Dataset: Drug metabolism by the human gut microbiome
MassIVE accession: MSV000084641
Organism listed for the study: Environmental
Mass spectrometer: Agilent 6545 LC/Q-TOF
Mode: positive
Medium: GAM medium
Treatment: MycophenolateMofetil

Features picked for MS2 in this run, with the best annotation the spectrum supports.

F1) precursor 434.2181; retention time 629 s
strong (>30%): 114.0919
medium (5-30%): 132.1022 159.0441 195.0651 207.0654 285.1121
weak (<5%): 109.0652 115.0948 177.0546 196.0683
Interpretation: [M+H]+, C23H31NO7, COc1c(C)c2c(c(O)c1CC=C(C)CCC(=O)OCCN1CCOCC1)C(=O)OC2, mycophenolate mofetil [level 2]. (Isocoumarans).
Assigned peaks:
  285.1121 C17H17O4+
  207.0654 C11H11O4+ from *Cc1c(O)c2c(c(C)c1OC)COC2=O
  195.0651 C10H11O4+ from *c1c(O)c2c(c(C)c1OC)COC2=O
  177.0546 C10H9O3+
  159.0441 C10H7O2+
  132.1022 C6H14NO2+ from *OCCN1CCOCC1
  114.0919 C6H12NO+ from *CCN1CCOCC1
  109.0652 C7H9O+

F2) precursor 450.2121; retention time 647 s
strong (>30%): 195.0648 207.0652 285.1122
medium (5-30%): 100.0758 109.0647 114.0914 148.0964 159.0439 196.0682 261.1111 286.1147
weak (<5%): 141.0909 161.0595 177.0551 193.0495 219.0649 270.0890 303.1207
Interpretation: Ion C23H32NO8+, likely [M+H]+ of C23H31NO8; structure open.
Possible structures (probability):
  0.44 COc1c(C)c2c(c(O)c1CC=C(C)CCC(=O)OCC[N+]1([O-])CCOCC1)C(=O)OC2 as [M+H]+
  0.06 COc1c(O)c2c(c(C)c1CC=C(C)CCC(=O)OCC[N+]1([O-])CCOCC1)COC2=O as [M+H]+
  0.04 COC(=O)CCC(C)=CCc1c(OC)c(C)c2c(c1OC(=O)CCC(C)=O)C(=O)OC2 as [M+NH4]+
  0.46 other
Assigned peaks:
  285.1122 C17H17O4+
  207.0652 C11H11O4+
  195.0648 C10H11O4+
  159.0439 C10H7O2+
  148.0964 C6H14NO3+
  141.0909 C8H13O2+
  114.0914 C6H12NO+
  109.0647 C7H9O+
  100.0758 C5H10NO+

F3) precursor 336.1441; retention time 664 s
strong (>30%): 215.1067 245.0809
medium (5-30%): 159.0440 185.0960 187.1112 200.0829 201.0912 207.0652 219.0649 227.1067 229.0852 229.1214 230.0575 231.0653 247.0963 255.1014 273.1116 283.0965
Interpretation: Ion formula C17H22NO6+; adduct and structure open.
Assigned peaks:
  283.0965 C17H15O4+
  273.1116 C16H17O4+
  255.1014 C16H15O3+
  247.0963 C14H15O4+
  245.0809 C14H13O4+
  231.0653 C13H11O4+
  230.0575 C13H10O4+•
  229.0852 C14H13O3+
  227.1067 C15H15O2+
  219.0649 C12H11O4+
  215.1067 C14H15O2+
  207.0652 C11H11O4+
  201.0912 C13H13O2+
  187.1112 C13H15O+
  185.0960 C13H13O+
  159.0440 C10H7O2+

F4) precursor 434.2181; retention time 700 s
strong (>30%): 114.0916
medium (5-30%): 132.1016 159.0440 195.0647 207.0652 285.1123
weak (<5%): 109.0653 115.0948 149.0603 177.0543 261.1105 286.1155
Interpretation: Neutral formula C23H31NO7 ([M+H]+); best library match mycophenolate mofetil, SMILES COc1c(C)c2c(c(O)c1CC=C(C)CCC(=O)OCCN1CCOCC1)C(=O)OC2. Belongs to Isocoumarans.
Assigned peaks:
  285.1123 C17H17O4+
  207.0652 C11H11O4+ from *Cc1c(O)c2c(c(C)c1OC)COC2=O
  195.0647 C10H11O4+ from *c1c(O)c2c(c(C)c1OC)COC2=O
  177.0543 C10H9O3+
  159.0440 C10H7O2+
  149.0603 C9H9O2+
  132.1016 C6H14NO2+ from *OCCN1CCOCC1
  114.0916 C6H12NO+ from *CCN1CCOCC1
  109.0653 C7H9O+

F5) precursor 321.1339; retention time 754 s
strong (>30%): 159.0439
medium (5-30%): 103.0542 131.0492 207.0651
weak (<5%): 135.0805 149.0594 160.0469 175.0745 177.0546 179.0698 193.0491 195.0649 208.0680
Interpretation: C17H20O6, seen as [M+H]+. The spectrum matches mycophenolic acid, C1OC(=O)c2c(O)c(CC=C(C)CCC(=O)O)c(OC)c(C)c21 (MSI level 2).
Assigned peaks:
  207.0651 C11H11O4+ from *Cc1c(O)c2c(c(C)c1OC)COC2=O
  195.0649 C10H11O4+ from *c1c(O)c2c(c(C)c1OC)COC2=O
  179.0698 C10H11O3+
  177.0546 C10H9O3+
  159.0439 C10H7O2+
  149.0594 C9H9O2+
  135.0805 C9H11O+
  131.0492 C9H7O+
  103.0542 C8H7+

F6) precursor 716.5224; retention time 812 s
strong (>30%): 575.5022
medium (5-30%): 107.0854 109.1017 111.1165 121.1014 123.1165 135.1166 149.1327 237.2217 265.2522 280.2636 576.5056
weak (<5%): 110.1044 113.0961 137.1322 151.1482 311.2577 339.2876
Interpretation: Fragments are those of a phosphatidylethanolamine. Mass fits PE 34:2, C39H74NO8P, as [M+H]+.
Assigned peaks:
  575.5022 C37H67O4+
  280.2636 C18H34NO+
  265.2522 C18H33O+
  237.2217 C16H29O+
  151.1482 C11H19+
  149.1327 C11H17+
  137.1322 C10H17+
  135.1166 C10H15+
  123.1165 C9H15+
  121.1014 C9H13+
  111.1165 C8H15+
  109.1017 C8H13+
  107.0854 C8H11+

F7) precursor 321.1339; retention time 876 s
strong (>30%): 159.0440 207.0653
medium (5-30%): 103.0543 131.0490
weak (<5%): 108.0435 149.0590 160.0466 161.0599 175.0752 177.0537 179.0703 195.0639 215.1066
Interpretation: mycophenolic acid, C17H20O6, [M+H]+, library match (level 2). SMILES COc1c(C)c2c(c(O)c1CC=C(C)CCC(=O)O)C(=O)OC2.
Assigned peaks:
  207.0653 C11H11O4+ from *Cc1c(O)c2c(c(C)c1OC)COC2=O
  179.0703 C10H11O3+
  177.0537 C10H9O3+
  159.0440 C10H7O2+
  149.0590 C9H9O2+
  131.0490 C9H7O+
  103.0543 C8H7+

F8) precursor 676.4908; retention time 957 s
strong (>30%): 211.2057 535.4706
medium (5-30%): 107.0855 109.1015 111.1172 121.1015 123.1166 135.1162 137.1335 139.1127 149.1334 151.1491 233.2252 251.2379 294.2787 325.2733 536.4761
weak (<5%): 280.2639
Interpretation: PE 31:1, C36H70NO8P, [M+H]+; phosphatidylethanolamine by its class-specific fragments. Sum composition; the individual chains are not resolved.
Assigned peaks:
  535.4706 C34H63O4+
  325.2733 C20H37O3+
  294.2787 C19H36NO+
  280.2639 C18H34NO+
  251.2379 C17H31O+
  211.2057 C14H27O+
  151.1491 C11H19+
  149.1334 C11H17+
  139.1127 C9H15O+
  137.1335 C10H17+
  135.1162 C10H15+
  123.1166 C9H15+
  121.1015 C9H13+
  111.1172 C8H15+
  109.1015 C8H13+
  107.0855 C8H11+

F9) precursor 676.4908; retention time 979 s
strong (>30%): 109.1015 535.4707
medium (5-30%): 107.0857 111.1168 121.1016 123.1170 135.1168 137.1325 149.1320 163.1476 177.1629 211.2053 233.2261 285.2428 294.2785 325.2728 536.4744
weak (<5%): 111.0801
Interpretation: Lipid: PE 31:1 (C36H70NO8P, [M+H]+).
Assigned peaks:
  535.4707 C34H63O4+
  325.2728 C20H37O3+
  294.2785 C19H36NO+
  285.2428 C17H33O3+
  233.2261 C17H29+
  211.2053 C14H27O+
  177.1629 C13H21+
  163.1476 C12H19+
  149.1320 C11H17+
  137.1325 C10H17+
  135.1168 C10H15+
  123.1170 C9H15+
  121.1016 C9H13+
  111.1168 C8H15+
  111.0801 C7H11O+
  109.1015 C8H13+
  107.0857 C8H11+

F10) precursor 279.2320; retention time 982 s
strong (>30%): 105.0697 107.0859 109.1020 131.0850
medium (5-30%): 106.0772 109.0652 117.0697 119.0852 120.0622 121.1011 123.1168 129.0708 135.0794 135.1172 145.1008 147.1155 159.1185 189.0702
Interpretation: Ion formula C18H31O2+; adduct and structure open.
Assigned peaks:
  145.1008 C11H13+
  135.1172 C10H15+
  131.0850 C10H11+
  129.0708 C10H9+
  123.1168 C9H15+
  121.1011 C9H13+
  119.0852 C9H11+
  117.0697 C9H9+
  109.1020 C8H13+
  109.0652 C7H9O+
  107.0859 C8H11+
  105.0697 C8H9+

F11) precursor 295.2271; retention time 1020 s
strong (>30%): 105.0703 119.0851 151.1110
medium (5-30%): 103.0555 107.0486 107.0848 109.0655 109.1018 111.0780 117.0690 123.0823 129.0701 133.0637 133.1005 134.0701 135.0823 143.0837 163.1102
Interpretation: Ion C18H31O3+, likely [M+H]+ of C18H30O3; structure open.
Assigned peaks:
  151.1110 C10H15O+
  133.1005 C10H13+
  129.0701 C10H9+
  119.0851 C9H11+
  117.0690 C9H9+
  109.1018 C8H13+
  109.0655 C7H9O+
  107.0848 C8H11+
  107.0486 C7H7O+
  105.0703 C8H9+
